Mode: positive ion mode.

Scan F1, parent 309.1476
"91.0543","11" = C7H7+
"105.0700","18" = C8H9+
"107.0492","53" = C7H7O+
"117.0699","9" = C9H9+ (loss of C11H12O3)
"129.0699","9" = C10H9+ (loss of C10H12O3)
"131.0493","16" = C9H7O+ (loss of C11H14O2)
"131.0855","10" = C10H11+ (loss of C10H10O3)
"133.0648","59" = C9H9O+ (loss of C11H12O2)
"137.0598","74" = C8H9O2+ (loss of C12H12O)
"147.0441","21" = C9H7O2+ (loss of C11H14O)
"147.0805","23" = C10H11O+ (loss of C10H10O2)
"149.0597","9" = C9H9O2+ (loss of C11H12O)
"157.0650","15" = C11H9O+ (loss of C9H12O2)
"157.1012","9" = C12H13+ (loss of C8H8O3)
"161.0598","42" = C10H9O2+ (loss of C10H12O)
"162.0677","72" = C10H10O2+•
"163.0755","17" = C10H11O2+ (loss of C10H10O)
"171.0803","11" = C12H11O+ (loss of C8H10O2)
"175.0754","11" = C11H11O2+ (loss of C9H10O)
"185.0962","23" = C13H13O+ (loss of C7H8O2)
"207.0808","12" = C15H11O+ (loss of C5H10O2)
"229.0860","22" = C14H13O3+ (loss of C6H8)
"235.0755","50" = C16H11O2+ (loss of C4H10O)
"249.1274","15" = C18H17O+ (loss of C2H4O2)
"255.1016","19" = C16H15O3+ (loss of C4H6)
"267.1014","24" = C17H15O3+ (loss of C3H6)
"277.1220","22" = C19H17O2+ (loss of CH4O)
"309.1476","100" = C20H21O3+ precursor
Annotation: Ion formula C20H21O3+; adduct and structure open. Confidence 0.98. Eluted at 4.5 min.

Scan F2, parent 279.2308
"57.0704","90" = C4H9+
"67.0546","64" = C5H7+
"69.0702","44" = C5H9+
"81.0701","85" = C6H9+ (loss of C12H22O2)
"83.0857","22" = C6H11+ (loss of C12H20O2)
"93.0700","46" = C7H9+ (loss of C11H22O2)
"95.0856","100" = C7H11+ (loss of C11H20O2)
"105.0699","17" = C8H9+ (loss of C10H22O2)
"107.0856","49" = C8H11+ (loss of C10H20O2)
"109.1013","67" = C8H13+ (loss of C10H18O2)
"111.1168","19" = C8H15+ (loss of C10H16O2)
"119.0856","29" = C9H11+ (loss of C9H20O2)
"121.1012","56"
"123.0805","21"
"123.1168","31" = C9H15+ (loss of C9H16O2)
"125.0597","39" = C7H9O2+ (loss of C11H22)
"127.1118","51" = C8H15O+ (loss of C10H16O)
"133.1012","22"
"135.1168","49" = C10H15+ (loss of C8H16O2)
"147.1168","19" = C11H15+ (loss of C7H16O2)
"149.0235","18"
"149.1325","27" = C11H17+ (loss of C7H14O2)
"151.0754","17" = C9H11O2+ (loss of C9H20)
"151.1116","17" = C10H15O+ (loss of C8H16O)
"163.1120","21" = C11H15O+ (loss of C7H16O)
"261.1849","20"
"261.2212","22" = C18H29O+ (loss of H2O)
"279.2315","55" = C18H31O2+ precursor
Annotation: Ion formula C18H31O2+; adduct and structure open. Confidence 1.00. Eluted at 4.5 min.

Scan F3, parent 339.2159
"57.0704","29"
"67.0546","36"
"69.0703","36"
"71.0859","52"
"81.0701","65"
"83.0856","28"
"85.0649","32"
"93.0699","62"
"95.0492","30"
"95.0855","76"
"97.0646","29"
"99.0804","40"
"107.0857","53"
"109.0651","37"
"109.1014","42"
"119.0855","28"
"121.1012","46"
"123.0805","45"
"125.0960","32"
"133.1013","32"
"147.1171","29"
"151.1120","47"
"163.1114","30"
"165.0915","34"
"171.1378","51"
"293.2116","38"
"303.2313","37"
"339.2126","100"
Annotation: No confident match or formula. Eluted at 4.5 min.

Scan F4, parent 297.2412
"55.0548","22" = C4H7+
"57.0704","60" = C4H9+
"67.0546","54" = C5H7+
"69.0703","37" = C5H9+
"71.0859","21" = C5H11+
"81.0701","82" = C6H9+
"83.0857","48" = C6H11+
"93.0700","45" = C7H9+
"95.0856","100" = C7H11+
"97.1013","20" = C7H13+
"99.0806","19" = C6H11O+ (loss of C12H22O2)
"107.0856","35" = C8H11+ (loss of C10H22O3)
"109.1013","57" = C8H13+ (loss of C10H20O3)
"111.0805","20" = C7H11O+ (loss of C11H22O2)
"119.0856","20" = C9H11+ (loss of C9H22O3)
"121.1012","48"
"123.0806","20"
"123.1168","22" = C9H15+ (loss of C9H18O3)
"127.1118","40" = C8H15O+ (loss of C10H18O2)
"133.1013","20"
"135.1168","47" = C10H15+ (loss of C8H18O3)
"149.1326","27" = C11H17+ (loss of C7H16O3)
"163.1118","21" = C11H15O+ (loss of C7H18O2)
"232.9283","21"
"261.1850","21"
"261.2212","34" = C18H29O+ (loss of 2 H2O)
"279.1955","37"
"279.2316","64" = C18H31O2+ (loss of H2O)
Annotation: Ion formula C18H33O3+; adduct and structure open. Confidence 1.00. Eluted at 4.5 min.

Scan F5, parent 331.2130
"55.0548","9" = C4H7+
"67.0547","6" = C5H7+
"69.0339","4" = C4H5O+
"69.0702","4" = C5H9+
"79.0545","3" = C6H7+
"81.0701","8" = C6H9+
"83.0858","15" = C6H11+
"93.0700","5" = C7H9+
"95.0856","5" = C7H11+
"97.1013","49" = C7H13+
"99.0806","3"
"107.0856","15" = C8H11+
"109.1013","3" = C8H13+
"111.0806","3" = C7H11O+
"121.1013","4"
"123.0808","2"
"125.0962","81"
"126.0995","3"
"135.0805","6" = C9H11O+ (loss of C8H20O5)
"139.1120","4"
"143.1069","13" = C8H15O2+ (loss of C9H16O4)
"153.0911","8" = C9H13O2+ (loss of C8H18O4)
"171.1017","18" = C9H15O3+ (loss of C8H16O3)
"189.1123","100" = C9H17O4+ (loss of C8H14O2)
"190.1159","3"
"277.2156","3"
"279.1953","5"
"313.2026","3" = C17H29O5+ (loss of H2O)
Annotation: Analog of MG 9:1;O2; mass difference +68.0626, +C5H8. So [M+H]+ of C17H30O6. Treat the relationship as a lead only. Eluted at 4.4 min.

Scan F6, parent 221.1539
"69.0702","20" = C5H9+ (loss of C9H12O2)
"71.0495","19" = C4H7O+ (loss of C10H14O)
"71.0860","29" = C5H11+ (loss of C9H10O2)
"81.0701","32" = C6H9+ (loss of C8H12O2)
"91.0543","18" = C7H7+ (loss of C7H14O2)
"93.0700","26" = C7H9+ (loss of C7H12O2)
"95.0493","15" = C6H7O+ (loss of C8H14O)
"95.0856","29" = C7H11+ (loss of C7H10O2)
"99.0442","60" = C5H7O2+ (loss of C9H14)
"105.0699","30" = C8H9+ (loss of C6H12O2)
"107.0858","33" = C8H11+ (loss of C6H10O2)
"109.0648","15" = C7H9O+ (loss of C7H12O)
"109.1013","27" = C8H13+ (loss of C6H8O2)
"119.0857","75" = C9H11+ (loss of C5H10O2)
"121.1012","31"
"123.0807","14"
"133.1014","57"
"135.0806","24" = C9H11O+ (loss of C5H10O)
"135.1170","19" = C10H15+ (loss of C4H6O2)
"147.1171","21" = C11H15+ (loss of C3H6O2)
"161.0961","34" = C11H13O+ (loss of C3H8O)
"161.1327","100" = C12H17+ (loss of C2H4O2)
"163.1121","19" = C11H15O+ (loss of C3H6O)
"175.1481","20" = C13H19+ (loss of CH2O2)
"178.1227","13"
"179.1432","15" = C12H19O+ (loss of C2H2O)
"203.1431","25" = C14H19O+ (loss of H2O)
"221.1539","64" = C14H21O2+ precursor
Annotation: Ion formula C14H21O2+; adduct and structure open. Confidence 1.00. Eluted at 4.3 min.

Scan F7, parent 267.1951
"57.0704","27" = C4H9+
"69.0703","16" = C5H9+ (loss of C11H18O3)
"71.0495","22" = C4H7O+ (loss of C12H20O2)
"79.0545","19" = C6H7+ (loss of C10H20O3)
"81.0701","40" = C6H9+ (loss of C10H18O3)
"85.0650","16"
"93.0700","26" = C7H9+ (loss of C9H18O3)
"95.0493","13" = C6H7O+ (loss of C10H20O2)
"95.0856","33" = C7H11+ (loss of C9H16O3)
"97.0649","13" = C6H9O+ (loss of C10H18O2)
"99.0441","18"
"99.0805","15" = C6H11O+ (loss of C10H16O2)
"105.0699","15" = C8H9+ (loss of C8H18O3)
"107.0856","26" = C8H11+ (loss of C8H16O3)
"109.0648","26" = C7H9O+ (loss of C9H18O2)
"109.1014","20" = C8H13+ (loss of C8H14O3)
"111.0806","15" = C7H11O+ (loss of C9H16O2)
"119.0856","22" = C9H11+ (loss of C7H16O3)
"121.1012","23"
"123.0805","36"
"127.1118","15"
"133.1010","15"
"147.1170","14" = C11H15+ (loss of C5H12O3)
"209.1176","25"
"231.1375","13"
"249.1483","22"
"249.1850","99" = C16H25O2+ (loss of H2O)
"267.1953","100" = C16H27O3+ precursor
Annotation: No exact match. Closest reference: FA 18:2;O3 ([M+H-2H2O]+ 293.2111), shifted by -26.0157 (-C2H2). That gives C16H27O3+. The link is tentative. Eluted at 4.6 min.

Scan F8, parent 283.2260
"57.0704","37" = C4H9+
"67.0547","35" = C5H7+
"69.0703","45" = C5H9+
"71.0495","32" = C4H7O+
"71.0859","40" = C5H11+
"81.0700","73" = C6H9+
"83.0857","30" = C6H11+
"85.0649","33" = C5H9O+ (loss of C12H22O2)
"93.0700","46" = C7H9+ (loss of C10H22O3)
"95.0856","100" = C7H11+ (loss of C10H20O3)
"97.1012","28" = C7H13+ (loss of C10H18O3)
"99.0441","37"
"99.0804","30" = C6H11O+ (loss of C11H20O2)
"107.0856","64" = C8H11+ (loss of C9H20O3)
"109.1013","63" = C8H13+ (loss of C9H18O3)
"119.0856","27" = C9H11+ (loss of C8H20O3)
"121.1012","52"
"123.0806","25"
"123.1169","29" = C9H15+ (loss of C8H16O3)
"125.0962","47"
"135.1168","30" = C10H15+ (loss of C7H16O3)
"149.0964","22"
"167.1069","22"
"242.2839","34"
"247.1694","24"
"247.2050","23"
"265.1803","39"
"265.2161","69" = C17H29O2+ (loss of H2O)
Annotation: Level 3: related to FA 18:3;O, with -C (-12.0000 Da). Ion C17H31O3+, neutral C17H30O3. The formula is firmer than the structure. Eluted at 4.6 min.

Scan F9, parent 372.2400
"55.0548","3"
"67.0546","4"
"69.0703","3"
"81.0701","7" = C6H9+
"83.0858","5" = C6H11+
"93.0700","7" = C7H9+
"95.0856","8" = C7H11+
"97.1013","6" = C7H13+
"99.0444","3"
"107.0856","48" = C8H11+
"109.0648","2"
"109.1014","7" = C8H13+
"111.0805","2"
"121.1013","9"
"123.0807","2"
"123.1170","3"
"125.0962","11"
"135.1168","3"
"149.0962","10" = C10H13O+
"149.1327","4"
"153.0910","3"
"167.1069","100" = C10H15O2+
"168.1102","4"
"171.1020","3"
"189.1123","14" = C9H17O4+ (loss of C10H17NO2)
"355.2121","12" = C19H31O6+ (loss of NH3)
Annotation: C19H34NO6+; most likely C19H30O6 as [M+NH4]+. No structure assigned. Confidence 0.93. Eluted at 4.3 min.

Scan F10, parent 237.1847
"67.0546","18" = C5H7+ (loss of C10H18O2)
"69.0339","16" = C4H5O+ (loss of C11H20O)
"69.0703","14" = C5H9+ (loss of C10H16O2)
"71.0495","45" = C4H7O+ (loss of C11H18O)
"81.0701","42" = C6H9+ (loss of C9H16O2)
"91.0544","51" = C7H7+ (loss of C8H18O2)
"93.0700","28" = C7H9+ (loss of C8H16O2)
"95.0856","27" = C7H11+ (loss of C8H14O2)
"99.0806","17" = C6H11O+ (loss of C9H14O)
"105.0700","26" = C8H9+ (loss of C7H16O2)
"107.0856","40" = C8H11+ (loss of C7H14O2)
"109.0649","29" = C7H9O+ (loss of C8H16O)
"109.1013","27" = C8H13+ (loss of C7H12O2)
"119.0857","15" = C9H11+ (loss of C6H14O2)
"121.1012","24"
"123.1169","17" = C9H15+ (loss of C6H10O2)
"125.0963","14"
"127.1118","76" = C8H15O+ (loss of C7H10O)
"133.1012","44"
"143.1070","15" = C8H15O2+ (loss of C7H10)
"145.1013","27"
"151.1119","100" = C10H15O+ (loss of C5H10O)
"155.1068","27" = C9H15O2+ (loss of C6H10)
"159.1169","12" = C12H15+ (loss of C3H10O2)
"201.1639","14" = C15H21+ (loss of 2 H2O)
"219.1171","16"
"219.1751","13" = C15H23O+ (loss of H2O)
"237.1843","25" = C15H25O2+ precursor
Annotation: Ion formula C15H25O2+; adduct and structure open. Confidence 1.00. Eluted at 4.5 min.

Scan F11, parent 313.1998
"55.0548","22" = C4H7+
"67.0546","19" = C5H7+
"69.0703","15" = C5H9+
"79.0545","14" = C6H7+
"81.0701","31" = C6H9+
"83.0858","32" = C6H11+
"93.0700","19" = C7H9+
"95.0856","27" = C7H11+
"97.1013","75" = C7H13+
"105.0698","11" = C8H9+
"107.0856","34" = C8H11+
"109.1013","21" = C8H13+
"111.0804","10" = C7H11O+
"119.0855","12" = C9H11+ (loss of C8H18O5)
"121.1014","20"
"123.0808","10"
"123.1167","11" = C9H15+ (loss of C8H14O5)
"125.0962","100"
"133.1013","12"
"135.0805","10" = C9H11O+ (loss of C8H18O4)
"135.1170","15" = C10H15+ (loss of C7H14O5)
"137.0961","14" = C9H13O+ (loss of C8H16O4)
"143.1067","12" = C8H15O2+ (loss of C9H14O3)
"153.0911","12" = C9H13O2+ (loss of C8H16O3)
"171.1017","12" = C9H15O3+ (loss of C8H14O2)
"189.1122","69" = C9H17O4+ (loss of C8H12O)
"277.2158","24"
"295.2257","13"
Annotation: Tentative composition C17H29O5+. Confidence 0.88. Eluted at 4.4 min.

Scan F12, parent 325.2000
"55.0547","49" = C4H7+
"67.0546","52" = C5H7+
"71.0859","87" = C5H11+
"81.0701","86" = C6H9+
"83.0493","45" = C5H7O+
"83.0856","53" = C6H11+
"93.0700","85" = C7H9+
"95.0492","45" = C6H7O+
"95.0856","98" = C7H11+
"97.0650","45" = C6H9O+
"99.0805","100" = C6H11O+
"107.0857","95" = C8H11+
"109.0648","53" = C7H9O+
"109.1014","83" = C8H13+
"119.0859","56" = C9H11+
"121.1011","63"
"123.0805","50"
"125.0959","59"
"131.0853","56" = C10H11+ (loss of C8H18O5)
"135.0807","55" = C9H11O+ (loss of C9H18O4)
"137.0964","53" = C9H13O+ (loss of C9H16O4)
"149.0964","44" = C10H13O+ (loss of C8H16O4)
"153.0912","56" = C9H13O2+ (loss of C9H16O3)
"191.1071","56" = C12H15O2+ (loss of C6H14O3)
"289.1796","94" = C18H25O3+ (loss of 2 H2O)
"289.2152","47"
"307.1899","73" = C18H27O4+ (loss of H2O)
"325.1996","59" = C18H29O5+ precursor
Annotation: Ion formula C18H29O5+; adduct and structure open. Confidence 0.96. Eluted at 4.6 min.

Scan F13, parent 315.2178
"55.0548","17" = C4H7+
"57.0704","21" = C4H9+
"67.0546","35" = C5H7+
"69.0703","39" = C5H9+
"71.0859","21" = C5H11+
"81.0701","64" = C6H9+
"83.0857","23" = C6H11+
"93.0700","33" = C7H9+
"95.0856","100" = C7H11+
"97.1014","24" = C7H13+
"99.0805","20" = C6H11O+
"107.0856","29" = C8H11+
"109.1013","47" = C8H13+
"113.0962","35" = C7H13O+
"121.1013","60"
"123.1169","29" = C9H15+ (loss of C8H16O5)
"125.0963","19"
"135.1169","34" = C10H15+ (loss of C7H16O5)
"139.1118","29" = C9H15O+ (loss of C8H16O4)
"149.1327","19" = C11H17+ (loss of C6H14O5)
"205.1955","23" = C15H25+ (loss of C2H6O5)
"233.1906","19" = C16H25O+ (loss of CH6O4)
"251.2008","42" = C16H27O2+ (loss of CH2O2 + H2O)
"261.1851","21" = C17H25O2+ (loss of 3 H2O)
"279.1953","32" = C17H27O3+ (loss of 2 H2O)
"279.2315","22"
"297.2067","26" = C17H29O4+ (loss of H2O)
"315.2225","34"
Annotation: Ion formula C17H31O5+; adduct and structure open. Confidence 1.00. Eluted at 4.6 min.

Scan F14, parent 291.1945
"57.0705","27" = C4H9+
"71.0495","35" = C4H7O+
"71.0859","36" = C5H11+
"81.0701","31" = C6H9+
"85.0650","32" = C5H9O+
"93.0700","28" = C7H9+ (loss of C11H18O3)
"95.0491","22" = C6H7O+ (loss of C12H20O2)
"99.0442","23" = C5H7O2+ (loss of C13H20O)
"99.0805","34" = C6H11O+ (loss of C12H16O2)
"107.0854","41" = C8H11+ (loss of C10H16O3)
"109.0650","29" = C7H9O+ (loss of C11H18O2)
"109.1012","32" = C8H13+ (loss of C10H14O3)
"123.0806","27"
"125.0961","40"
"133.1013","28"
"135.0805","37" = C9H11O+ (loss of C9H16O2)
"143.1068","37" = C8H15O2+ (loss of C10H12O)
"145.1013","35" = C11H13+ (loss of C7H14O3)
"151.1120","24" = C10H15O+ (loss of C8H12O2)
"163.1122","31" = C11H15O+ (loss of C7H12O2)
"187.1119","33" = C13H15O+ (loss of C5H12O2)
"193.1226","26" = C12H17O2+ (loss of C6H10O)
"205.1222","26" = C13H17O2+ (loss of C5H10O)
"215.1430","25" = C15H19O+ (loss of C3H8O2)
"233.1538","56" = C15H21O2+ (loss of C3H6O)
"245.1901","25" = C17H25O+ (loss of CH2O2)
"273.1849","52" = C18H25O2+ (loss of H2O)
"291.1948","100" = C18H27O3+ precursor
Annotation: Ion formula C18H27O3+; adduct and structure open. Confidence 1.00. Eluted at 4.4 min.

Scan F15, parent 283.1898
"55.0548","27" = C4H7+
"57.0705","39" = C4H9+
"69.0702","32" = C5H9+
"71.0859","63" = C5H11+
"81.0701","62" = C6H9+
"83.0858","28" = C6H11+
"93.0700","48" = C7H9+ (loss of C9H18O4)
"95.0856","100" = C7H11+ (loss of C9H16O4)
"97.0648","31" = C6H9O+ (loss of C10H18O3)
"99.0442","60" = C5H7O2+ (loss of C11H20O2)
"99.0806","66" = C6H11O+ (loss of C10H16O3)
"107.0856","54" = C8H11+ (loss of C8H16O4)
"109.0648","28" = C7H9O+ (loss of C9H18O3)
"109.1013","67" = C8H13+ (loss of C8H14O4)
"111.0805","28" = C7H11O+ (loss of C9H16O3)
"121.1012","56"
"123.0805","35"
"125.0963","35"
"135.1167","43" = C10H15+ (loss of C6H12O4)
"145.1017","29" = C11H13+ (loss of C5H14O4)
"149.0961","42" = C10H13O+ (loss of C6H14O3)
"151.1121","46" = C10H15O+ (loss of C6H12O3)
"163.1118","45" = C11H15O+ (loss of C5H12O3)
"227.1278","28" = C12H19O4+ (loss of C4H8)
"242.2836","30"
"247.1696","76" = C16H23O2+ (loss of 2 H2O)
"265.1440","33"
"265.1797","86" = C16H25O3+ (loss of H2O)
Annotation: Ion formula C16H27O4+; adduct and structure open. Confidence 1.00. Eluted at 4.3 min.

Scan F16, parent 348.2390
"55.0548","5" = C4H7+
"67.0547","5" = C5H7+
"69.0338","3"
"81.0702","5" = C6H9+
"83.0493","3"
"83.0857","10" = C6H11+
"84.9600","5"
"93.0700","5" = C7H9+
"95.0853","3"
"97.1013","31" = C7H13+
"107.0856","10" = C8H11+
"109.1014","3"
"121.1013","3"
"125.0962","62"
"127.0758","4"
"135.0806","6" = C9H11O+
"143.1069","11" = C8H15O2+
"153.0911","7" = C9H13O2+ (loss of C8H21NO4)
"171.1017","16" = C9H15O3+ (loss of C8H19NO3)
"189.1123","100" = C9H17O4+ (loss of C8H17NO2)
"190.1148","4"
"225.0437","17"
"243.0538","7"
"251.0226","8"
"269.0332","17"
"307.0486","22"
"313.2013","15" = C17H29O5+ (loss of H2O + NH3)
"325.0593","14"
Annotation: C17H34NO6+; most likely C17H30O6 as [M+NH4]+. No structure assigned. Likely class: Fatty Acyls. Confidence 0.99. Eluted at 4.4 min.

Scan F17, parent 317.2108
"81.0701","4" = C6H9+
"93.0700","4" = C7H9+
"95.0856","6" = C7H11+
"97.1013","4" = C7H13+
"99.0441","3" = C5H7O2+
"107.0856","4" = C8H11+
"109.1013","6" = C8H13+
"119.0856","6" = C9H11+ (loss of C11H18O3)
"121.1012","4"
"123.0805","8"
"123.1168","12" = C9H15+ (loss of C11H14O3)
"125.0961","4"
"147.1168","3" = C11H15+ (loss of C9H14O3)
"149.0963","8" = C10H13O+ (loss of C10H16O2)
"161.1324","3" = C12H17+ (loss of C8H12O3)
"163.1119","4" = C11H15O+ (loss of C9H14O2)
"165.0912","6" = C10H13O2+ (loss of C10H16O)
"175.1117","8" = C12H15O+ (loss of C8H14O2)
"183.1019","14" = C10H15O3+ (loss of C10H14)
"189.1272","4" = C13H17O+ (loss of C7H12O2)
"197.1326","5" = C15H17+ (loss of C5H12O3)
"211.1483","6" = C16H19+ (loss of C4H10O3)
"215.1433","15" = C15H19O+ (loss of C5H10O2)
"243.2105","5" = C18H27+ (loss of C2H2O3)
"253.1951","13" = C19H25+ (loss of CH2O2 + H2O)
"271.2054","31" = C19H27O+ (loss of CH2O2)
"299.2001","6" = C20H27O2+ (loss of H2O)
"317.2108","100" = C20H29O3+ precursor
Annotation: Ion formula C20H29O3+; adduct and structure open. Likely class: Prenol lipids. Confidence 1.00. Eluted at 4.5 min.

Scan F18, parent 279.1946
"57.0704","53" = C4H9+
"67.0546","46" = C5H7+
"69.0703","91" = C5H9+
"81.0701","83" = C6H9+ (loss of C11H18O3)
"83.0857","24" = C6H11+ (loss of C11H16O3)
"93.0700","52" = C7H9+ (loss of C10H18O3)
"95.0856","100" = C7H11+ (loss of C10H16O3)
"97.0650","20" = C6H9O+ (loss of C11H18O2)
"105.0700","23" = C8H9+ (loss of C9H18O3)
"107.0856","60" = C8H11+ (loss of C9H16O3)
"109.1012","57" = C8H13+ (loss of C9H14O3)
"111.1169","48"
"119.0856","24" = C9H11+ (loss of C8H16O3)
"121.1012","88"
"123.1169","30" = C9H15+ (loss of C8H12O3)
"125.0598","54" = C7H9O2+ (loss of C10H18O)
"125.0962","25"
"127.1118","28"
"133.1012","23"
"135.1168","54" = C10H15+ (loss of C7H12O3)
"139.1119","23"
"147.1169","26" = C11H15+ (loss of C6H12O3)
"149.0233","27"
"149.1327","26" = C11H17+ (loss of C6H10O3)
"237.1487","27" = C14H21O3+ (loss of C3H6)
"261.1854","27" = C17H25O2+ (loss of H2O)
"261.2208","20"
"279.1952","53" = C17H27O3+ precursor
Annotation: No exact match. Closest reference: FA 18:4 ([M+H]+ 277.2162), shifted by +1.9793 (+O -CH2). That gives C17H26O3 ([M+H]+). Treat the relationship as a lead only. Possibly an in-source product of F13. Eluted at 4.6 min.

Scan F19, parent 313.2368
"55.0548","17" = C4H7+
"67.0546","20" = C5H7+
"69.0703","14" = C5H9+
"71.0860","11" = C5H11+
"79.0545","13" = C6H7+
"81.0701","41" = C6H9+
"83.0857","26" = C6H11+
"93.0700","21" = C7H9+
"95.0856","34" = C7H11+
"97.1013","56" = C7H13+
"99.0804","13" = C6H11O+
"107.0857","28" = C8H11+
"109.1013","27" = C8H13+
"119.0857","14" = C9H11+ (loss of C9H22O4)
"121.1013","19"
"123.1167","14" = C9H15+ (loss of C9H18O4)
"125.0962","100"
"133.1012","16"
"135.1169","15" = C10H15+ (loss of C8H18O4)
"137.0960","15" = C9H13O+ (loss of C9H20O3)
"143.1069","14"
"149.0235","19"
"153.0910","12"
"189.1122","59" = C9H17O4+ (loss of C9H16)
"197.1169","11"
"277.1795","21"
"277.2158","27" = C18H29O2+ (loss of 2 H2O)
"295.2263","12" = C18H31O3+ (loss of H2O)
Annotation: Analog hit: FA 18:2;O | [M+H]+ | delta +15.9949 | +O. So [M+H]+ of C18H32O4. The scaffold is a hypothesis. Eluted at 4.4 min.

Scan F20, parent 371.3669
"55.0548","15" = C4H7+
"57.0704","18" = C4H9+
"67.0547","23" = C5H7+
"69.0703","28" = C5H9+
"71.0859","14" = C5H11+
"81.0701","63" = C6H9+
"83.0858","32" = C6H11+
"93.0700","34" = C7H9+
"95.0856","100" = C7H11+
"97.1013","32" = C7H13+
"107.0856","36" = C8H11+
"109.1013","76" = C8H13+
"111.0807","14"
"111.1170","21" = C8H15+
"121.1013","42"
"123.1169","35" = C9H15+
"125.0961","22"
"135.1169","42" = C10H15+
"137.1326","20" = C10H17+
"143.1072","12"
"147.1169","18" = C11H15+
"149.1326","42" = C11H17+
"151.1481","14" = C11H19+
"163.1482","28" = C12H19+
"177.1636","17" = C13H21+ (loss of C14H26)
"203.1792","13" = C15H23+ (loss of C12H24)
"282.2790","25"
"371.3678","33" = C27H47+ precursor
Annotation: Ion formula C27H47+; adduct and structure open. Likely class: Steroids and steroid derivatives. Confidence 1.00. Eluted at 4.7 min.

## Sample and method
Species: Homo sapiens
Mass spectrometer: Q Exactive
Study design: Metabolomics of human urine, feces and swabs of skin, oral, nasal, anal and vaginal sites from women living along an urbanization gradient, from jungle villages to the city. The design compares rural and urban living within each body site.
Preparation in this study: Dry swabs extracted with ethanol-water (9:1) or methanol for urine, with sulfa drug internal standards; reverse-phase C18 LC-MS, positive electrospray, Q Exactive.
Run details: clinical group: healthy; method: C18 positive ESI, Q Exactive; extract: ethanol-water (9:1); material: anal region
Study: Amerindians UrbanizationGradient
Keywords: feces, urine, skin, urban
